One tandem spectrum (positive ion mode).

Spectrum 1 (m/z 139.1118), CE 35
- above 50% of base peak: 139.112 [precursor]	69.034 [C4H5O+ loss of C5H10]
- 10-50%: 97.065 [C6H9O+ loss of C3H6]
- below 10%: 121.102 [C9H13+ loss of H2O]	104.058	95.050 [C6H7O+ loss of C3H8]	91.916	83.885	52.978
Annotation: The ion is C9H15O+. Confidence 1.00. Retention time: 18.6 min.

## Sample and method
Organism or sample type: Vibrio cholerae
Mass spectrometer: Thermo Fusion Orbitrap
Method: hilic pos
Strain: N16961 background
Material: bacterial cells
Run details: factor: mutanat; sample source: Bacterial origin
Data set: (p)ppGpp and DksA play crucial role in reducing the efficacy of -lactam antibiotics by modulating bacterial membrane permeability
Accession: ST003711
